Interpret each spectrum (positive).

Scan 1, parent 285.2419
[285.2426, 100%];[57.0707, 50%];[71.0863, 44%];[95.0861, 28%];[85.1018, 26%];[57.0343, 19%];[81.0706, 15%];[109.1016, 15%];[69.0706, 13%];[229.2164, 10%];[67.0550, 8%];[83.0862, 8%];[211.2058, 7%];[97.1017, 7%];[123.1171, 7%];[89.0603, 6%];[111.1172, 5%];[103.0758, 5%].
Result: The ion is C17H33O3+. Likely class: Glycerolipids. Confidence 1.00.
Peak assignments: 57.0343 = C3H5O+; 57.0707 = C4H9+; 67.0550 = C5H7+; 69.0706 = C5H9+; 71.0863 = C5H11+; 81.0706 = C6H9+; 83.0862 = C6H11+; 85.1018 = C6H13+; 95.0861 = C7H11+; 97.1017 = C7H13+; 103.0758 = C5H11O2+; 109.1016 = C8H13+; 111.1172 = C8H15+; 123.1171 = C9H15+; 211.2058 = C14H27O+; 229.2164 = C14H29O2+; 285.2426 = C17H33O3+ precursor

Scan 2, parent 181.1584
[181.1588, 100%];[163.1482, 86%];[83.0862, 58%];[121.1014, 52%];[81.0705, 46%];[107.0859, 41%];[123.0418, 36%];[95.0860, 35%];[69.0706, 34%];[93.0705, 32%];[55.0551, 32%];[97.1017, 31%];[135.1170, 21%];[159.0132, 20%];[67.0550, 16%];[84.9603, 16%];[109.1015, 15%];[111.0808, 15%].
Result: The ion is C12H21O+. Confidence 1.00.
Peak assignments: 55.0551 = C4H7+; 67.0550 = C5H7+; 69.0706 = C5H9+; 81.0705 = C6H9+; 83.0862 = C6H11+; 93.0705 = C7H9+; 95.0860 = C7H11+; 97.1017 = C7H13+; 107.0859 = C8H11+; 109.1015 = C8H13+; 111.0808 = C7H11O+; 121.1014 = C9H13+; 135.1170 = C10H15+; 163.1482 = C12H19+; 181.1588 = C12H21O+ precursor

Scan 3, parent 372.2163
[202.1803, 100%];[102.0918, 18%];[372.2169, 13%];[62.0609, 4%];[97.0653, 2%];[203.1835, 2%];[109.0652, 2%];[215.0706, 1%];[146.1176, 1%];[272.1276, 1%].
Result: Ion formula probably C22H30NO4+. Confidence 0.73.
Peak assignments: 102.0918 = C5H12NO+; 202.1803 = C11H24NO2+; 372.2169 = C22H30NO4+ precursor

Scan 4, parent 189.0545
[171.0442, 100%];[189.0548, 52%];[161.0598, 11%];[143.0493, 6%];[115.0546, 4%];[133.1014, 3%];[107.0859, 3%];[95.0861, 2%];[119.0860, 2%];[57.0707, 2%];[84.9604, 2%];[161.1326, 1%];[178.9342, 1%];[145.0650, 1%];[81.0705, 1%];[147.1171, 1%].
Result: Ion C11H9O3+, likely [M+H]+ of C11H8O3; structure open. Confidence 0.87.
Peak assignments: 115.0546 = C9H7+; 143.0493 = C10H7O+; 161.0598 = C10H9O2+; 171.0442 = C11H7O2+; 189.0548 = C11H9O3+ precursor

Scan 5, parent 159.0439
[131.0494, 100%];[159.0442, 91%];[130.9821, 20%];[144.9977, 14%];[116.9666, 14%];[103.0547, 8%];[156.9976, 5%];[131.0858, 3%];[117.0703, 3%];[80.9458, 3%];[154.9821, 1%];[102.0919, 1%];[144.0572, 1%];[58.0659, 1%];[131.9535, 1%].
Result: The ion is C10H7O2+. Confidence 0.90.
Peak assignments: 103.0547 = C8H7+; 131.0494 = C9H7O+; 159.0442 = C10H7O2+ precursor
Ranked candidates for C10H6O2 [M+H]+: 1,2-Naphthoquinone, O=C1C=Cc2ccccc2C1=O (26%); 1,4-Naphthoquinone, O=C1C=CC(=O)c2ccccc21 (19%); azulene-1,5-dione, O=C1C=Cc2cc(=O)cccc21 (3%); none of these (52%)

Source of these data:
Instrument: Q Exactive
Preparation in this study: Chemical standards in plate wells, analysed by LC-MS/MS on a Q Exactive.
This injection: material: chemical standards (plate 2); method: Q Exactive, re-run after instrument repair; run type: standard
Data set: MSMS-Chooser - GNPS00002 CORRECT
